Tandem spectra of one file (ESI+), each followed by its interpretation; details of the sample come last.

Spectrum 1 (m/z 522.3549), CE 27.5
184.0731 100 C5H15NO4P+
86.0969 30 C5H12N+
124.9998 21 C2H6O4P+
60.0815 7 C3H10N+
98.9845 3
71.0736 3
104.1072 3
Best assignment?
Lipid: LPC 18:1 (C26H52NO7P, [M+H]+).

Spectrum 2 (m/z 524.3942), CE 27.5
67.0550 100 C5H7+
109.1015 77 C8H13+
229.1433 74 C12H21O4+
335.2578 62 C21H35O3+
81.0705 35 C6H9+
95.0860 27 C7H11+
489.3571 25 C30H49O5+
93.0704 25 C7H9+
173.1173 23 C9H17O3+
79.0549 21 C6H7+
91.0547 16 C7H7+
55.0551 13 C4H7+
57.0343 12 C3H5O+
107.0859 12 C8H11+
261.2211 11 C18H29O+
119.0856 10 C9H11+
69.0706 10 C5H9+
83.0861 8 C6H11+
121.1017 8 C9H13+
135.1167 7 C10H15+
105.0699 5 C8H9+
59.0499 5 C3H7O+
What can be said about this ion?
Composition C30H54NO6+; not identified further. Likely class: Glycerolipids.

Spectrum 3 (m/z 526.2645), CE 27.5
526.2631 100 C26H40NO10+ (precursor)
508.2534 28 C26H38NO9+
448.2323 16 C24H34NO7+
466.2419 11
56.0503 11 C3H6N+
58.0660 9 C3H8N+
462.2478 7 C25H36NO7+
108.0812 5 C7H10N+
197.1537 3 C12H21O2+
179.0853 3 C14H11+
420.2386 3 C23H34NO6+
193.1016 2 C15H13+
129.0700 2 C10H9+
155.0852 2 C12H11+
93.0340 2 C6H5O+
207.1164 2 C16H15+
476.2278 2 C25H34NO8+
125.0596 2 C7H9O2+
232.2267 2 C13H30NO2+
446.2530 2 C25H36NO6+
509.2563 2
85.0290 2 C4H5O2+
Which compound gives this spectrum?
Composition C26H40NO10+; not identified further.

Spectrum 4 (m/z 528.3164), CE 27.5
211.1325 100 C12H19O3+
283.1535 98 C15H23O5+
493.2789 81 C27H41O8+
81.0340 72 C5H5O+
285.1696 61 C15H25O5+
79.0548 54 C6H7+
193.1220 50 C12H17O2+
91.0547 49 C7H7+
81.0704 46 C6H9+
93.0703 45 C7H9+
67.0549 44 C5H7+
95.0495 40 C6H7O+
105.0701 37 C8H9+
83.0861 35 C6H11+
163.1116 32 C11H15O+
83.0498 29 C5H7O+
55.0550 29 C4H7+
85.0290 27 C4H5O2+
119.0857 26 C9H11+
145.1010 23 C11H13+
57.0344 23 C3H5O+
107.0858 22 C8H11+
Identity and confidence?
Ion C27H46NO9+, likely [M+NH4]+ of C27H42O9; structure open.

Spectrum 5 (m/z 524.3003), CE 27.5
524.3005 100 C31H42NO6+ (precursor)
165.0909 48 C10H13O2+
105.0338 26 C7H5O+
432.2525 23 C28H34NO3+
402.2634 20 C24H36NO4+
506.2907 8 C31H40NO5+
58.0660 6 C3H8N+
137.0957 6 C9H13O+
72.0815 5 C4H10N+
464.2793 4 C29H38NO4+
404.2206 4
95.0495 4 C6H7O+
492.2770 4 C30H38NO5+
91.0545 3 C7H7+
81.0707 3 C6H9+
109.1013 3 C8H13+
95.0860 3 C7H11+
119.0859 3 C9H11+
195.1748 2 C13H23O+
105.0702 2 C8H9+
67.0549 2 C5H7+
93.0703 2 C7H9+
What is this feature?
Composition C31H42NO6+; not identified further.

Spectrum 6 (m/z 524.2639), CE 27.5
524.2626 100 C30H38NO7+ (precursor)
105.0338 23 C7H5O+
370.2007 21 C22H28NO4+
478.2583 11 C29H36NO5+
492.2374 8 C29H34NO6+
462.2268 7 C28H32NO5+
420.2161 6 C26H30NO4+
58.0659 5 C3H8N+
71.0498 4 C4H7O+
95.0496 4 C6H7O+
342.2066 3 C21H28NO3+
464.2426 3 C28H34NO5+
494.2535 3 C29H36NO6+
324.1969 3 C21H26NO2+
406.2019 3 C25H28NO4+
208.1692 3 C13H22NO+
418.2003 3 C26H28NO4+
496.2710 3 C29H38NO6+
266.1539 2 C18H20NO+
108.0811 2 C7H10N+
298.1787 2
460.2094 2
What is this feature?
Composition C30H38NO7+; not identified further.

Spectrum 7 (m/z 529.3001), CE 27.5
81.0705 100 C6H9+
275.2002 68 C18H27O2+
367.2480 55 C21H35O5+
67.0550 45 C5H7+
79.0548 39 C6H7+
91.0546 36 C7H7+
61.0292 36 C2H5O2+
85.0289 35 C4H5O2+
105.0702 34 C8H9+
93.0704 32 C7H9+
97.0288 30 C5H5O2+
119.0857 29 C9H11+
69.0706 28 C5H9+
95.0859 28 C7H11+
147.1164 24 C11H15+
109.0652 24 C7H9O+
107.0858 24 C8H11+
55.0551 22 C4H7+
293.2104 20 C18H29O3+
69.0342 20 C4H5O+
133.1012 17 C10H13+
121.1013 17 C9H13+
What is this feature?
Composition C27H45O10+; not identified further.
Candidates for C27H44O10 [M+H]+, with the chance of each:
CCC=CCC1C(=O)C=CC1CCCCCCCC(=O)OCC(O)COC1OC(CO)C(O)C(O)C1O (11%)
something else (89%)

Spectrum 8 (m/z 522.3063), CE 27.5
522.3055 100 C28H44NO8+ (precursor)
175.1480 13 C13H19+
119.0857 13 C9H11+
416.2423 11 C24H34NO5+
504.2949 7 C28H42NO7+
58.0659 7 C3H8N+
384.2164 5 C20H32O7+•
91.0547 5 C7H7+
434.2536 4 C24H36NO6+
108.0812 4 C7H10N+
105.0702 4 C8H9+
133.1009 4 C10H13+
402.2271 3 C23H32NO5+
140.1066 3 C8H14NO+
107.0860 2 C8H11+
107.0496 2 C7H7O+
81.0705 2 C6H9+
56.0503 2 C3H6N+
131.0859 2 C10H11+
141.0697 2 C11H9+
79.0547 2 C6H7+
93.0703 2 C7H9+
What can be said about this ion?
Composition C28H44NO8+; not identified further.

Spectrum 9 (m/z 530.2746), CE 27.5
530.2741 100 C29H40NO8+ (precursor)
105.0338 14 C7H5O+
107.0494 9 C7H7O+
512.2638 8 C29H38NO7+
108.0811 6 C7H10N+
58.0659 5 C3H8N+
494.2531 5 C29H36NO6+
122.0966 4 C8H12N+
129.0701 3 C10H9+
91.0546 3 C7H7+
390.2264 3 C22H32NO5+
95.0496 2 C6H7O+
79.0548 2 C6H7+
131.0856 2 C10H11+
84.0813 2 C5H10N+
143.0858 2 C11H11+
105.0697 2 C8H9+
155.0854 1 C12H11+
354.2055 1 C22H28NO3+
117.0700 1 C9H9+
165.0703 1 C13H9+
181.1011 1 C14H13+
What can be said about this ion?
Composition C29H40NO8+; not identified further. Likely class: Prenol lipids.

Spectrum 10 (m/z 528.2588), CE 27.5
528.2602 100 C29H38NO8+ (precursor)
105.0338 45 C7H5O+
388.2478 38 C23H34NO4+
406.2580 37
58.0659 14 C3H8N+
510.2458 9
154.0862 8 C8H12NO2+
356.2218 8 C22H30NO3+
360.2161 8 C21H30NO4+
95.0496 7 C6H7O+
91.0548 5 C7H7+
108.0809 5 C7H10N+
72.0814 4 C4H10N+
129.0698 4 C10H9+
492.2363 4 C29H34NO6+
84.0813 4 C5H10N+
117.0700 4 C9H9+
155.0852 4 C12H11+
105.0701 3 C8H9+
167.0852 3 C13H11+
179.0851 3 C14H11+
131.0854 3 C10H11+
Best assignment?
Tentative composition C29H38NO8+.

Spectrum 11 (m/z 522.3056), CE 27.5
522.3054 100 C28H44NO8+ (precursor)
416.2426 19 C24H34NO5+
504.2957 11 C28H42NO7+
58.0660 9 C3H8N+
434.2533 9 C24H36NO6+
108.0810 5 C7H10N+
384.2152 4 C20H32O7+•
140.1069 4 C8H14NO+
398.2307 4 C21H34O7+•
91.0545 3 C7H7+
72.0813 3 C4H10N+
107.0495 3 C7H7O+
129.0701 2 C10H9+
143.0855 2 C11H11+
131.0855 2 C10H11+
96.0813 2 C6H10N+
117.0700 2 C9H9+
294.1859 2
56.0502 2 C3H6N+
155.0857 2 C12H11+
324.1960 2
167.0857 2 C13H11+
Which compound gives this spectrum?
Ion C28H44NO8+, likely [M+H]+ of C28H43NO8; structure open. Likely class: Prenol lipids.

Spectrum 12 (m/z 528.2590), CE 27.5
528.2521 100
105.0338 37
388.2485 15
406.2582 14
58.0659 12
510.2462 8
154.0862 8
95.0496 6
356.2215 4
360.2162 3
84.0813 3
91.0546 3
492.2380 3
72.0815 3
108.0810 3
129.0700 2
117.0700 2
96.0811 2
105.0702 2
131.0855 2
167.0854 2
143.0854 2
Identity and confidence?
Not annotated.

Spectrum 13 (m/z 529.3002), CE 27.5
349.2367 100 C21H33O4+
275.2001 83 C18H27O2+
81.0704 41 C6H9+
367.1648 27
79.0549 27 C6H7+
93.0703 27 C7H9+
91.0547 26 C7H7+
67.0550 25 C5H7+
107.0858 24 C8H11+
119.0857 22 C9H11+
105.0700 22 C8H9+
109.0650 22 C7H9O+
95.0859 19 C7H11+
367.2491 19 C21H35O5+
145.1015 16 C11H13+
131.0852 16 C10H11+
133.1012 16 C10H13+
55.0550 15 C4H7+
95.0494 14 C6H7O+
69.0705 13 C5H9+
121.0648 13 C8H9O+
107.0493 12 C7H7O+
Which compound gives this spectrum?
Composition C27H45O10+; not identified further.
Candidates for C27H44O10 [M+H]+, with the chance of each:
CCC=CCC1C(=O)C=CC1CCCCCCCC(=O)OCC(O)COC1OC(CO)C(O)C(O)C1O (11%)
something else (89%)

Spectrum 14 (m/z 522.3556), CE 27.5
184.0731 100 C5H15NO4P+
104.1073 99 C5H14NO+
86.0969 47 C5H12N+
522.3549 29 C26H53NO7P+ (precursor)
124.9998 26 C2H6O4P+
60.0816 16 C3H10N+
504.3440 9 C26H51NO6P+
71.0736 7
98.9846 4 H4O4P+
69.0707 2
Best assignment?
LPC 18:1, C26H52NO7P, [M+H]+; lysophosphatidylcholine by its class-specific fragments. The chain is known only by its carbons and double bonds.

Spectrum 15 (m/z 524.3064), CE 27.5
177.1637 100 C13H21+
121.1014 41 C9H13+
213.1847 40 C13H25O2+
195.1740 27 C13H23O+
95.0861 24 C7H11+
107.0857 24 C8H11+
69.0341 18 C4H5O+
85.0289 14 C4H5O2+
97.0288 12 C5H5O2+
133.0494 12 C5H9O4+
115.0391 12 C5H7O3+
93.0704 10 C7H9+
109.1014 8 C8H13+
99.0806 7 C6H11O+
81.0705 7 C6H9+
111.0808 7 C7H11O+
87.0444 6 C4H7O2+
135.1165 6 C10H15+
137.1322 6 C10H17+
69.0706 6 C5H9+
57.0343 5 C3H5O+
90.9676 5
Best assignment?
Ion C24H46NO11+, likely [M+NH4]+ of C24H42O11; structure open. Likely class: Prenol lipids.

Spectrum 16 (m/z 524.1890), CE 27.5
73.0291 100 C3H5O2+
85.0289 81 C4H5O2+
97.0288 65 C5H5O2+
133.0494 42 C5H9O4+
145.0494 39 C6H9O4+
69.0342 38 C4H5O+
115.0392 35 C5H7O3+
127.0389 26 C6H7O3+
57.0343 22 C3H5O+
167.0621 20 C10H12Cl+
61.0292 17 C2H5O2+
163.0600 15 C6H11O5+
125.0151 11 C7H6Cl+
55.0187 10 C3H3O+
109.0284 8 C6H5O2+
150.0762 7 C5H12NO4+
259.0810 6 C11H15O7+
241.0703 6 C11H13O6+
71.0134 6 C3H3O2+
87.0445 5 C4H7O2+
223.0602 5 C11H11O5+
99.0445 5 C5H7O2+
Identity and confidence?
Ion C22H35ClNO11+, likely [M+NH4]+ of C22H31ClO11; structure open.

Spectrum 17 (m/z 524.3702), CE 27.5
104.1073 100 C5H14NO+
184.0731 96 C5H15NO4P+
86.0969 47 C5H12N+
124.9999 27 C2H6O4P+
524.3704 25 C26H55NO7P+ (precursor)
60.0815 17 C3H10N+
506.3597 7 C26H53NO6P+
71.0737 6
98.9845 4
57.0706 3
71.0863 2
85.1016 2
Annotation?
LPC 18:0, C26H54NO7P, [M+H]+; lysophosphatidylcholine by its class-specific fragments.

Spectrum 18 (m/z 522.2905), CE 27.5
175.1479 100 C13H19+
133.1011 46 C10H13+
119.0856 39 C9H11+
193.1585 27 C13H21O+
109.1014 19 C8H13+
95.0860 16 C7H11+
147.1165 12 C11H15+
135.1170 9 C10H15+
105.0702 8 C8H9+
137.0958 7 C9H13O+
91.0546 5 C7H7+
67.0549 5 C5H7+
81.0704 5 C6H9+
107.0856 5 C8H11+
93.0703 4 C7H9+
69.0704 4 C5H9+
149.1323 4
151.1479 3
55.0551 3
121.1011 3
57.0706 2
79.0547 2
What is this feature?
Ion C24H44NO11+, likely [M+NH4]+ of C24H40O11; structure open.

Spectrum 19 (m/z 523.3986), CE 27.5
313.2729 100 C19H37O3+
267.1588 91 C15H23O4+
193.1221 48 C12H17O2+
505.3879 45 C31H53O5+
81.0340 45 C5H5O+
523.3992 33 C31H55O6+ (precursor)
57.0706 24 C4H9+
83.0861 21 C6H11+
81.0705 19 C6H9+
71.0862 18 C5H11+
211.1327 17 C12H19O3+
95.0857 15 C7H11+
67.0551 14 C5H7+
95.0496 13 C6H7O+
109.1016 12 C8H13+
57.0343 11 C3H5O+
85.1017 10 C6H13+
91.0547 10 C7H7+
239.2369 10 C16H31O+
69.0706 9 C5H9+
79.0547 9 C6H7+
175.1118 8 C12H15O+
Which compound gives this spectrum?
Ion C31H55O6+, likely [M+H]+ of C31H54O6; structure open.

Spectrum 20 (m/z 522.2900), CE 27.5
175.1479 100 C13H19+
119.0856 90 C9H11+
133.1011 28 C10H13+
105.0701 20 C8H9+
107.0858 14 C8H11+
91.0546 12 C7H7+
69.0706 12 C5H9+
81.0704 10 C6H9+
85.0290 8 C4H5O2+
73.0291 7 C3H5O2+
95.0860 7 C7H11+
97.0290 6 C5H5O2+
55.0550 6 C4H7+
117.0700 5 C9H9+
93.0703 5 C7H9+
133.0496 5 C5H9O4+
145.0494 5 C6H9O4+
416.2431 4
123.1170 4 C9H15+
147.1163 4
295.1030 4
69.0342 4
What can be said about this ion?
Ion C24H44NO11+, likely [M+NH4]+ of C24H40O11; structure open.

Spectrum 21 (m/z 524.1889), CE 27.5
133.0494 100 C5H9O4+
115.0391 88 C5H7O3+
69.0342 83 C4H5O+
85.0289 72 C4H5O2+
97.0288 71 C5H5O2+
87.0445 58 C4H7O2+
57.0343 25 C3H5O+
145.0495 19 C6H9O4+
150.0757 12 C5H12NO4+
125.0156 11 C7H6Cl+
167.0625 10 C10H12Cl+
127.0389 9 C6H7O3+
59.0499 6 C3H7O+
73.0289 6 C3H5O2+
195.1170 5 C15H15+
163.0601 4 C6H11O5+
99.0445 4
61.0293 3
259.0785 3
60.0452 3
81.0342 3
374.4512 3
What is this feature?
Ion C22H35ClNO11+, likely [M+NH4]+ of C22H31ClO11; structure open.

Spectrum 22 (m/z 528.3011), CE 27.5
129.1274 100 C8H17O+
111.1170 82 C8H15+
69.0706 53 C5H9+
89.0602 36 C4H9O2+
217.1797 27 C12H25O3+
199.1690 19 C12H23O2+
69.0342 18 C4H5O+
85.0288 15 C4H5O2+
115.0390 14 C5H7O3+
57.0707 13 C4H9+
97.0287 13 C5H5O2+
133.0496 12 C5H9O4+
87.0446 11 C4H7O2+
73.0655 10 C4H9O+
71.0862 10 C5H11+
55.0550 7 C4H7+
528.2938 7
57.0344 5 C3H5O+
71.0499 5 C4H7O+
59.0499 4 C3H7O+
85.1017 4 C6H13+
83.0861 4
Best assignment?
Ion C23H46NO12+, likely [M+NH4]+ of C23H42O12; structure open.

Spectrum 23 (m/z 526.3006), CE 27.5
526.3003 100 C27H44NO9+ (precursor)
508.2903 8 C27H42NO8+
58.0659 7 C3H8N+
420.2369 7 C23H34NO6+
107.0493 6 C7H7O+
434.2537 6 C24H36NO6+
108.0810 4 C7H10N+
121.1014 4 C9H13+
129.0700 3 C10H9+
91.0546 2 C7H7+
152.1069 2 C9H14NO+
402.2264 2 C20H34O8+•
56.0504 2 C3H6N+
123.0439 2 C7H7O2+
466.2772 2
105.0702 2 C8H9+
143.0855 2 C11H11+
131.0856 2 C10H11+
186.1278 2 C13H16N+
79.0548 1 C6H7+
172.1124 1 C12H14N+
85.0290 1 C4H5O2+
Which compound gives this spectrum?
Tentative composition C27H44NO9+.

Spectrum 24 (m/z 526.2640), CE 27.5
233.1169 100 C14H17O3+
97.0652 64 C6H9O+
137.0596 46 C8H9O2+
329.1743 42 C20H25O4+
215.1062 15 C14H15O2+
91.0547 14 C7H7+
69.0706 11 C5H9+
79.0548 9 C6H7+
119.0493 7 C8H7O+
105.0338 7 C7H5O+
311.1631 7
197.1319 6 C15H17+
239.0520 5
85.0287 5 C4H5O2+
81.0703 5 C6H9+
183.1164 4
95.0493 4
234.1209 4
57.0342 4
67.0549 4
189.0915 4
69.0340 3
Annotation?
Ion C26H40NO10+, likely [M+NH4]+ of C26H36O10; structure open.

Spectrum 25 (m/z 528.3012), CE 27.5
129.1274 100 C8H17O+
111.1170 83 C8H15+
69.0706 60 C5H9+
89.0602 32 C4H9O2+
217.1797 27 C12H25O3+
85.0289 25 C4H5O2+
73.0291 22 C3H5O2+
199.1690 21 C12H23O2+
97.0287 16 C5H5O2+
57.0706 13 C4H9+
115.0392 12 C5H7O3+
69.0342 10 C4H5O+
71.0863 9 C5H11+
73.0654 9 C4H9O+
133.0494 9 C5H9O4+
528.2967 7 C23H46NO12+ (precursor)
145.0495 7 C6H9O4+
55.0550 7 C4H7+
127.0391 7 C6H7O3+
61.0292 7 C2H5O2+
57.0344 6 C3H5O+
71.0500 6 C4H7O+
What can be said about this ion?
Ion C23H46NO12+, likely [M+NH4]+ of C23H42O12; structure open.

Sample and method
Source given for the study: Aconitum carmichaelii
Mass spectrometer: Q Exactive
Title: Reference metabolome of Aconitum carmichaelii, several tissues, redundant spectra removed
